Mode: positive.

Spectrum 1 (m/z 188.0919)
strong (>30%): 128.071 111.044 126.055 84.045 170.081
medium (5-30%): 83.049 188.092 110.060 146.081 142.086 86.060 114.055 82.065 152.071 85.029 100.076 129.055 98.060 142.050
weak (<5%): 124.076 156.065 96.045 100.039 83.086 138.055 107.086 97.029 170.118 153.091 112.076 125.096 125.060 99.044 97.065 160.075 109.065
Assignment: Ion formula C8H14NO4+; adduct and structure open. Class: Organooxygen compounds. Elutes at 0.8 min.
Assigned peaks: 82.065 C5H8N+ loss of C3H6O4; 83.049 C5H7O+ loss of C3H7NO3; 84.045 C4H6NO+ loss of C4H8O3; 85.029 C4H5O2+ loss of C4H9NO2; 86.060 C4H8NO+ loss of C4H6O3; 98.060 C5H8NO+ loss of C3H6O3; 100.076 C5H10NO+ loss of C3H4O3; 110.060 C6H8NO+ loss of C2H6O3; 111.044 C6H7O2+ loss of C2H7NO2; 114.055 C5H8NO2+ loss of C3H6O2; 124.076 C7H10NO+ loss of CH2O2 + H2O; 126.055 C6H8NO2+ loss of C2H6O2; 128.071 C6H10NO2+ loss of C2H4O2; 129.055 C6H9O3+ loss of C2H5NO; 142.050 C6H8NO3+ loss of C2H6O; 142.086 C7H12NO2+ loss of CH2O2; 146.081 C6H12NO3+ loss of C2H2O; 152.071 C8H10NO2+ loss of 2 H2O; 156.065 C7H10NO3+ loss of CH4O; 170.081 C8H12NO3+ loss of H2O; 188.092 precursor

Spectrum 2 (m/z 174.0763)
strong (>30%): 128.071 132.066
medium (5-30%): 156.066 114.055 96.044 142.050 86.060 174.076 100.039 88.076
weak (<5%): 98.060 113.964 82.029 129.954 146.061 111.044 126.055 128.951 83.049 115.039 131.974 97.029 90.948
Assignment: Likely formula C7H11NO4 ([M+H]+, ion C7H12NO4+). Class: Carboxylic acids and derivatives. Elutes at 0.9 min.
Assigned peaks: 86.060 C4H8NO+ loss of C3H4O3; 88.076 C4H10NO+ loss of C3H2O3; 96.044 C5H6NO+ loss of C2H6O3; 100.039 C4H6NO2+ loss of C3H6O2; 114.055 C5H8NO2+ loss of C2H4O2; 128.071 C6H10NO2+ loss of CH2O2; 132.066 C5H10NO3+ loss of C2H2O; 142.050 C6H8NO3+ loss of CH4O; 156.066 C7H10NO3+ loss of H2O; 174.076 precursor

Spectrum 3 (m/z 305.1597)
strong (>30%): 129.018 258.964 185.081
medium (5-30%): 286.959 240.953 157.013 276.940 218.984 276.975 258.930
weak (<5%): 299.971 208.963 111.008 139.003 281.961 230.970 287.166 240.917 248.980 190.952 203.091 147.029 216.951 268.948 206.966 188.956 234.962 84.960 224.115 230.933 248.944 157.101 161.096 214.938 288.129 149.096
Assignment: Likely formula C14H24O7 ([M+H]+, ion C14H25O7+). Class: Carboxylic acids and derivatives. Elutes at 0.5 min.
Chance of each structure for C14H24O7 [M+H]+: 0.38 5-butoxy-3-butoxycarbonyl-3-hydroxy-5-oxopentanoic acid, CCCCOC(=O)CC(O)(CC(=O)O)C(=O)OCCCC; 0.14 1,3-Dibutyl citrate, CCCCOC(=O)CC(O)(CC(=O)OCCCC)C(=O)O; 0.03 2-[2-(2-ethylhexoxy)-2-oxoethyl]-2-hydroxybutanedioic acid, CCCCC(CC)COC(=O)CC(O)(CC(=O)O)C(=O)O; 0.45 not listed
Assigned peaks: 111.008 C5H3O3+ loss of C9H22O4; 129.018 C5H5O4+ loss of C9H20O3; 157.013 C6H5O5+ loss of C8H20O2; 185.081 C9H13O4+ loss of C5H12O3

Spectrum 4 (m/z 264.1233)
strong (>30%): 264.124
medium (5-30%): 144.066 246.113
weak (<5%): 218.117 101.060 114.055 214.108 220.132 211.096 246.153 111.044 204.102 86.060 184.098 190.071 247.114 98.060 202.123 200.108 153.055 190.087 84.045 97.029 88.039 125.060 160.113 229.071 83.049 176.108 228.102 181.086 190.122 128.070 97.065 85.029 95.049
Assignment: Ion formula C14H18NO4+; adduct and structure open. Elutes at 1.0 min.
Assigned peaks: 83.049 C5H7O+ loss of C9H11NO3; 84.045 C4H6NO+ loss of C10H12O3; 85.029 C4H5O2+ loss of C10H13NO2; 86.060 C4H8NO+ loss of C10H10O3; 88.039 C3H6NO2+ loss of C11H12O2; 95.049 C6H7O+ loss of C8H11NO3; 97.029 C5H5O2+ loss of C9H13NO2; 97.065 C6H9O+ loss of C8H9NO3; 98.060 C5H8NO+ loss of C9H10O3; 101.060 C5H9O2+ loss of C9H9NO2; 111.044 C6H7O2+ loss of C8H11NO2; 114.055 C5H8NO2+ loss of C9H10O2; 125.060 C7H9O2+ loss of C7H9NO2; 128.070 C6H10NO2+ loss of C8H8O2; 144.066 C6H10NO3+ loss of C8H8O; 153.055 C8H9O3+ loss of C6H9NO; 160.113 C11H14N+ loss of C3H4O4; 176.108 C11H14NO+ loss of C3H4O3; 181.086 C10H13O3+ loss of C4H5NO; 190.087 C11H12NO2+ loss of C3H6O2; 190.122 C12H16NO+ loss of C2H2O3; 200.108 C13H14NO+ loss of CH2O2 + H2O; 202.123 C13H16NO+ loss of CH2O3; 204.102 C12H14NO2+ loss of C2H4O2; 211.096 C11H15O4+ loss of C3H3N; 214.108 C10H16NO4+ loss of C4H2; 218.117 C13H16NO2+ loss of CH2O2; 228.102 C14H14NO2+ loss of 2 H2O; 246.113 C14H16NO3+ loss of H2O; 264.124 precursor

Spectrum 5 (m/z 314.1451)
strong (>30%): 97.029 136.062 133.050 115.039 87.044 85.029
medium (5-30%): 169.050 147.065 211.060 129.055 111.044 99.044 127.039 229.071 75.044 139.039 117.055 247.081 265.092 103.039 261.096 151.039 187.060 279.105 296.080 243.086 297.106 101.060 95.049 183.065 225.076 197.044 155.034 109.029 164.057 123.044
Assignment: Likely formula C11H20O9 ([M+NH4]+, ion C11H24NO9+). Class: Organooxygen compounds. Elutes at 0.9 min.
Assigned peaks: 75.044 C3H7O2+; 85.029 C4H5O2+; 87.044 C4H7O2+; 95.049 C6H7O+; 97.029 C5H5O2+; 99.044 C5H7O2+; 101.060 C5H9O2+; 103.039 C4H7O3+; 109.029 C6H5O2+; 111.044 C6H7O2+; 115.039 C5H7O3+ loss of C6H17NO6; 117.055 C5H9O3+ loss of C6H15NO6; 123.044 C7H7O2+ loss of C4H17NO7; 127.039 C6H7O3+ loss of C5H17NO6; 129.055 C6H9O3+ loss of C5H15NO6; 133.050 C5H9O4+ loss of C6H15NO5; 139.039 C7H7O3+ loss of C4H17NO6; 147.065 C6H11O4+ loss of C5H13NO5; 151.039 C8H7O3+ loss of C3H17NO6; 155.034 C7H7O4+ loss of C4H17NO5; 169.050 C8H9O4+ loss of C3H15NO5; 183.065 C9H11O4+ loss of C2H13NO5; 187.060 C8H11O5+ loss of C3H13NO4; 197.044 C9H9O5+ loss of C2H15NO4; 211.060 C10H11O5+ loss of CH13NO4; 225.076 C11H13O5+ loss of H11NO4; 229.071 C10H13O6+ loss of CH11NO3; 243.086 C11H15O6+ loss of H9NO3; 247.081 C10H15O7+ loss of CH9NO2; 265.092 C10H17O8+ loss of CH7NO

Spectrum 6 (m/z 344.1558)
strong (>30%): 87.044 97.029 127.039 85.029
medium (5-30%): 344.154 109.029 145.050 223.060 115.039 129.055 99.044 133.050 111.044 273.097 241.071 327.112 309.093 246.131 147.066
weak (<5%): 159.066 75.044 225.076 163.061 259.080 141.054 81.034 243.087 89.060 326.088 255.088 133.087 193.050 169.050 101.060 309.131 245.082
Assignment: Likely formula C12H22O10 ([M+NH4]+, ion C12H26NO10+). Class: Organooxygen compounds. Elutes at 0.8 min.
Assigned peaks: 75.044 C3H7O2+; 81.034 C5H5O+; 85.029 C4H5O2+; 87.044 C4H7O2+; 89.060 C4H9O2+; 97.029 C5H5O2+; 99.044 C5H7O2+; 109.029 C6H5O2+; 111.044 C6H7O2+; 115.039 C5H7O3+; 127.039 C6H7O3+; 129.055 C6H9O3+; 133.050 C5H9O4+; 141.054 C7H9O3+; 145.050 C6H9O4+ loss of C6H17NO6; 147.066 C6H11O4+ loss of C6H15NO6; 159.066 C7H11O4+ loss of C5H15NO6; 163.061 C6H11O5+ loss of C6H15NO5; 225.076 C11H13O5+ loss of CH13NO5; 241.071 C11H13O6+ loss of CH13NO4; 243.087 C11H15O6+ loss of CH11NO4; 273.097 C12H17O7+ loss of H9NO3; 344.154 precursor

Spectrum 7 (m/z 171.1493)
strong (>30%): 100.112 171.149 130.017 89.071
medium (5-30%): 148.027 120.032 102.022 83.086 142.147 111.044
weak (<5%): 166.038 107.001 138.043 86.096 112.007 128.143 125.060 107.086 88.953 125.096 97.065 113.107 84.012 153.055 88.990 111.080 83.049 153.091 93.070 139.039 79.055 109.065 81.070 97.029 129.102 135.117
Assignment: Likely formula C9H18N2O ([M+H]+, ion C9H19N2O+). Elutes at 0.5 min.
Assigned peaks: 83.086 C6H11+ loss of C3H8N2O; 86.096 C5H12N+ loss of C4H7NO; 89.071 C3H9N2O+ loss of C6H10; 100.112 C6H14N+ loss of C3H5NO; 171.149 precursor

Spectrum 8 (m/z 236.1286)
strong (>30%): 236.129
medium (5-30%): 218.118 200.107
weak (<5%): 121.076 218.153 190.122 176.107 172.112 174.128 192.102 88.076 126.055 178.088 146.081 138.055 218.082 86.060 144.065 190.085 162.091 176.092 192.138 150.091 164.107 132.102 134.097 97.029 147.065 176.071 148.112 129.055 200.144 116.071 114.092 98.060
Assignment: Ion formula C13H18NO3+; adduct and structure open. Elutes at 0.7 min.
Assigned peaks: 86.060 C4H8NO+ loss of C9H10O2; 88.076 C4H10NO+ loss of C9H8O2; 97.029 C5H5O2+ loss of C8H13NO; 98.060 C5H8NO+ loss of C8H10O2; 114.092 C6H12NO+ loss of C7H6O2; 116.071 C5H10NO2+ loss of C8H8O; 126.055 C6H8NO2+ loss of C7H10O; 129.055 C6H9O3+ loss of C7H9N; 132.102 C6H14NO2+ loss of C7H4O; 134.097 C9H12N+ loss of C4H6O3; 138.055 C7H8NO2+ loss of C6H10O; 144.065 C6H10NO3+ loss of C7H8; 146.081 C6H12NO3+ loss of C7H6; 148.112 C10H14N+ loss of C3H4O3; 150.091 C9H12NO+ loss of C4H6O2; 162.091 C10H12NO+ loss of C3H6O2; 164.107 C10H14NO+ loss of C3H4O2; 172.112 C12H14N+ loss of CH2O2 + H2O; 174.128 C12H16N+ loss of CH2O3; 176.071 C10H10NO2+ loss of C3H8O; 176.107 C11H14NO+ loss of C2H4O2; 190.122 C12H16NO+ loss of CH2O2; 192.102 C11H14NO2+ loss of C2H4O; 192.138 C12H18NO+ loss of CO2; 200.107 C13H14NO+ loss of 2 H2O; 218.118 C13H16NO2+ loss of H2O; 236.129 precursor

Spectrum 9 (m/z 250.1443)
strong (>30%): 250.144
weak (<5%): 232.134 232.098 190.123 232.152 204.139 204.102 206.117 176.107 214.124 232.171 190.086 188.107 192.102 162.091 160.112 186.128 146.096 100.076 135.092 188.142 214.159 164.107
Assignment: Ion formula C14H20NO3+; adduct and structure open. Elutes at 0.7 min.
Assigned peaks: 100.076 C5H10NO+ loss of C9H10O2; 146.096 C10H12N+ loss of C4H8O3; 160.112 C11H14N+ loss of C3H6O3; 162.091 C10H12NO+ loss of C4H8O2; 164.107 C10H14NO+ loss of C4H6O2; 176.107 C11H14NO+ loss of C3H6O2; 186.128 C13H16N+ loss of CH2O2 + H2O; 188.107 C12H14NO+ loss of C2H6O2; 190.086 C11H12NO2+ loss of C3H8O; 190.123 C12H16NO+ loss of C2H4O2; 192.102 C11H14NO2+ loss of C3H6O; 204.102 C12H14NO2+ loss of C2H6O; 204.139 C13H18NO+ loss of CH2O2; 206.117 C12H16NO2+ loss of C2H4O; 214.124 C14H16NO+ loss of 2 H2O; 232.134 C14H18NO2+ loss of H2O; 250.144 precursor

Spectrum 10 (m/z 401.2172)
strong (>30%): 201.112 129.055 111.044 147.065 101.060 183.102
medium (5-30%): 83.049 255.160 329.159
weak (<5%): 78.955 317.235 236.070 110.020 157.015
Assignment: Ion formula C20H33O8+; adduct and structure open. Class: Carboxylic acids and derivatives. Elutes at 0.5 min.
Assigned peaks: 83.049 C5H7O+; 101.060 C5H9O2+; 111.044 C6H7O2+; 129.055 C6H9O3+; 147.065 C6H11O4+; 183.102 C10H15O3+; 201.112 C10H17O4+; 255.160 C14H23O4+ loss of C6H10O4; 329.159 C16H25O7+ loss of C4H8O

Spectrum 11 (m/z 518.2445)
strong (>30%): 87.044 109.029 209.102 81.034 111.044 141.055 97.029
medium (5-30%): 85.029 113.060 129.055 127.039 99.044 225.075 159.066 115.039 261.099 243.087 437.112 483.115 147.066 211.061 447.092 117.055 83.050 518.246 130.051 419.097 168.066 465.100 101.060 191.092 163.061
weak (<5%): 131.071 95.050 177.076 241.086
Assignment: Likely formula C20H36O14 ([M+NH4]+, ion C20H40NO14+). Class: Organooxygen compounds. Elutes at 1.0 min.
Assigned peaks: 81.034 C5H5O+; 83.050 C5H7O+; 85.029 C4H5O2+; 87.044 C4H7O2+; 95.050 C6H7O+; 97.029 C5H5O2+; 99.044 C5H7O2+; 101.060 C5H9O2+; 109.029 C6H5O2+; 111.044 C6H7O2+; 113.060 C6H9O2+; 115.039 C5H7O3+; 117.055 C5H9O3+; 127.039 C6H7O3+; 129.055 C6H9O3+; 131.071 C6H11O3+; 141.055 C7H9O3+; 147.066 C6H11O4+; 159.066 C7H11O4+; 163.061 C6H11O5+; 168.066 C8H10NO3+; 177.076 C7H13O5+; 191.092 C8H15O5+; 209.102 C8H17O6+; 211.061 C10H11O5+; 225.075 C11H13O5+; 241.086 C15H13O3+; 243.087 C11H15O6+; 518.246 precursor

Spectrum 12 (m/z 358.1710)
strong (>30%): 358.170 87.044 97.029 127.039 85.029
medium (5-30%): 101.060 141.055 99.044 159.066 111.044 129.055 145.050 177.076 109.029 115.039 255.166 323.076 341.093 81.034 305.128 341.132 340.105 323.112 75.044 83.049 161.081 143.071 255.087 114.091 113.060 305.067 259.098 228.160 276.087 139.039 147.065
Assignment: Likely formula C13H24O10 ([M+NH4]+, ion C13H28NO10+). Class: Organooxygen compounds. Elutes at 0.9 min.
Assigned peaks: 75.044 C3H7O2+; 81.034 C5H5O+; 83.049 C5H7O+; 85.029 C4H5O2+; 87.044 C4H7O2+; 97.029 C5H5O2+; 99.044 C5H7O2+; 101.060 C5H9O2+; 109.029 C6H5O2+; 111.044 C6H7O2+; 113.060 C6H9O2+; 115.039 C5H7O3+; 127.039 C6H7O3+; 129.055 C6H9O3+; 139.039 C7H7O3+; 141.055 C7H9O3+; 143.071 C7H11O3+; 145.050 C6H9O4+; 147.065 C6H11O4+; 159.066 C7H11O4+ loss of C6H17NO6; 161.081 C7H13O4+ loss of C6H15NO6; 177.076 C7H13O5+ loss of C6H15NO5; 228.160 C12H22NO3+ loss of CH6O7; 255.087 C12H15O6+ loss of CH13NO4; 358.170 precursor

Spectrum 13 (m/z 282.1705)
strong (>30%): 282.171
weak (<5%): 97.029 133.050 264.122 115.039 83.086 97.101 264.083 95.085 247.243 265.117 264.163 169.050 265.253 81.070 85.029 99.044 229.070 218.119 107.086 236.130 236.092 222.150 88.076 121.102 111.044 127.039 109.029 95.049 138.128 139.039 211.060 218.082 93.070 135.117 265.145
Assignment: Ion formula C15H24NO4+; adduct and structure open. Elutes at 0.8 min.
Assigned peaks: 81.070 C6H9+; 83.086 C6H11+ loss of C9H13NO4; 85.029 C4H5O2+ loss of C11H19NO2; 88.076 C4H10NO+ loss of C11H14O3; 93.070 C7H9+ loss of C8H15NO4; 95.049 C6H7O+ loss of C9H17NO3; 95.085 C7H11+ loss of C8H13NO4; 97.029 C5H5O2+ loss of C10H19NO2; 97.101 C7H13+ loss of C8H11NO4; 99.044 C5H7O2+ loss of C10H17NO2; 107.086 C8H11+ loss of C7H13NO4; 109.029 C6H5O2+ loss of C9H19NO2; 111.044 C6H7O2+ loss of C9H17NO2; 115.039 C5H7O3+ loss of C10H17NO; 121.102 C9H13+ loss of C6H11NO4; 127.039 C6H7O3+ loss of C9H17NO; 133.050 C5H9O4+ loss of C10H15N; 135.117 C10H15+ loss of C5H9NO4; 138.128 C9H16N+ loss of C6H8O4; 139.039 C7H7O3+ loss of C8H17NO; 169.050 C8H9O4+ loss of C7H15N; 218.119 C13H16NO2+ loss of C2H8O2; 222.150 C13H20NO2+ loss of C2H4O2; 282.171 precursor

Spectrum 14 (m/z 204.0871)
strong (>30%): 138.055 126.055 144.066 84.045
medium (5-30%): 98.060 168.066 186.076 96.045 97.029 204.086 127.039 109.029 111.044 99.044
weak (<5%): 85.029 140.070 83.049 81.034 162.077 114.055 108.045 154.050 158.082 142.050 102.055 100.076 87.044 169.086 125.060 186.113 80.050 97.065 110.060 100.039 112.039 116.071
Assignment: Ion formula C8H14NO5+; adduct and structure open. Elutes at 0.9 min.
Assigned peaks: 84.045 C4H6NO+ loss of C4H8O4; 85.029 C4H5O2+ loss of C4H9NO3; 96.045 C5H6NO+ loss of C3H8O4; 97.029 C5H5O2+ loss of C3H9NO3; 98.060 C5H8NO+ loss of C3H6O4; 99.044 C5H7O2+ loss of C3H7NO3; 109.029 C6H5O2+ loss of C2H9NO3; 111.044 C6H7O2+ loss of C2H7NO3; 126.055 C6H8NO2+ loss of C2H6O3; 127.039 C6H7O3+ loss of C2H7NO2; 138.055 C7H8NO2+ loss of CH6O3; 140.070 C7H10NO2+ loss of CH2O2 + H2O; 144.066 C6H10NO3+ loss of C2H4O2; 168.066 C8H10NO3+ loss of 2 H2O; 186.076 C8H12NO4+ loss of H2O; 204.086 precursor

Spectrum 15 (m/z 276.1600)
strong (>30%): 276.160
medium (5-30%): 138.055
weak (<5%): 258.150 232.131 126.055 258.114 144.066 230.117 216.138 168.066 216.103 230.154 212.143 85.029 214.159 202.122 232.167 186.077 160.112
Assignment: Ion formula C16H22NO3+; adduct and structure open. Elutes at 0.7 min.
Assigned peaks: 85.029 C4H5O2+ loss of C12H17NO; 126.055 C6H8NO2+ loss of C10H14O; 138.055 C7H8NO2+ loss of C9H14O; 144.066 C6H10NO3+ loss of C10H12; 160.112 C11H14N+ loss of C5H8O3; 168.066 C8H10NO3+ loss of C8H12; 202.122 C13H16NO+ loss of C3H6O2; 212.143 C15H18N+ loss of CH2O2 + H2O; 214.159 C15H20N+ loss of CH2O3; 216.103 C13H14NO2+ loss of C3H8O; 216.138 C14H18NO+ loss of C2H4O2; 230.117 C14H16NO2+ loss of C2H6O; 230.154 C15H20NO+ loss of CH2O2; 258.150 C16H20NO2+ loss of H2O; 276.160 precursor

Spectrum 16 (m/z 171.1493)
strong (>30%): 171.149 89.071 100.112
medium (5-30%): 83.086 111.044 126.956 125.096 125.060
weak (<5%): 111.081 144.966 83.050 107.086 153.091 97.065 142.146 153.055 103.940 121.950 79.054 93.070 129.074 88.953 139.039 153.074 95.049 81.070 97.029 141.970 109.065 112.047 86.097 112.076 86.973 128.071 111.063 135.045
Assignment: Likely formula C9H18N2O ([M+H]+, ion C9H19N2O+). Elutes at 0.9 min.
Assigned peaks: 83.050 C5H7O+ loss of C4H12N2; 83.086 C6H11+ loss of C3H8N2O; 89.071 C3H9N2O+ loss of C6H10; 97.065 C6H9O+ loss of C3H10N2; 100.112 C6H14N+ loss of C3H5NO; 107.086 C8H11+ loss of CH8N2O; 111.081 C7H11O+ loss of C2H8N2; 125.096 C8H13O+ loss of CH6N2; 171.149 precursor

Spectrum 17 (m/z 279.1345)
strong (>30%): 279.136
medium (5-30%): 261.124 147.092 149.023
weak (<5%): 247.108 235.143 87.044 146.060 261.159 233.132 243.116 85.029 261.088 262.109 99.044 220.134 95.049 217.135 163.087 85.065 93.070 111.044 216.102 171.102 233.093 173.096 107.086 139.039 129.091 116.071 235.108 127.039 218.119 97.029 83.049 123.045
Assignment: Ion formula probably C14H19N2O4+. Elutes at 0.8 min.
Assigned peaks: 83.049 C5H7O+ loss of C9H12N2O3; 85.029 C4H5O2+ loss of C10H14N2O2; 85.065 C5H9O+ loss of C9H10N2O3; 87.044 C4H7O2+ loss of C10H12N2O2; 93.070 C7H9+ loss of C7H10N2O4; 95.049 C6H7O+ loss of C8H12N2O3; 97.029 C5H5O2+ loss of C9H14N2O2; 99.044 C5H7O2+ loss of C9H12N2O2; 107.086 C8H11+ loss of C6H8N2O4; 111.044 C6H7O2+ loss of C8H12N2O2; 116.071 C5H10NO2+ loss of C9H9NO2; 123.045 C7H7O2+ loss of C7H12N2O2; 127.039 C6H7O3+ loss of C8H12N2O; 129.091 C7H13O2+ loss of C7H6N2O2; 139.039 C7H7O3+ loss of C7H12N2O; 146.060 C9H8NO+ loss of C5H11NO3; 147.092 C9H11N2+ loss of C5H8O4; 149.023 C8H5O3+ loss of C6H14N2O; 163.087 C9H11N2O+ loss of C5H8O3; 171.102 C9H15O3+ loss of C5H4N2O; 173.096 C12H13O+ loss of C2H6N2O3; 216.102 C13H14NO2+ loss of CH5NO2; 217.135 C13H17N2O+ loss of CH2O3; 218.119 C13H16NO2+ loss of CH3NO2; 220.134 C13H18NO2+ loss of CHNO2; 233.093 C12H13N2O3+ loss of C2H6O; 235.108 C12H15N2O3+ loss of C2H4O; 247.108 C13H15N2O3+ loss of CH4O; 261.124 C14H17N2O3+ loss of H2O; 279.136 precursor

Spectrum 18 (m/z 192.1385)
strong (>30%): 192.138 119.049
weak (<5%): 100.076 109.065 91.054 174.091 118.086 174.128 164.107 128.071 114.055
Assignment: Ion formula C12H18NO+; adduct and structure open. Class: Benzene and substituted derivatives. Elutes at 0.8 min.
Assigned peaks: 100.076 C5H10NO+ loss of C7H8; 119.049 C8H7O+ loss of C4H11N; 192.138 precursor

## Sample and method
Source given for the study: environmental samples
Mass spectrometer: Q Exactive
Study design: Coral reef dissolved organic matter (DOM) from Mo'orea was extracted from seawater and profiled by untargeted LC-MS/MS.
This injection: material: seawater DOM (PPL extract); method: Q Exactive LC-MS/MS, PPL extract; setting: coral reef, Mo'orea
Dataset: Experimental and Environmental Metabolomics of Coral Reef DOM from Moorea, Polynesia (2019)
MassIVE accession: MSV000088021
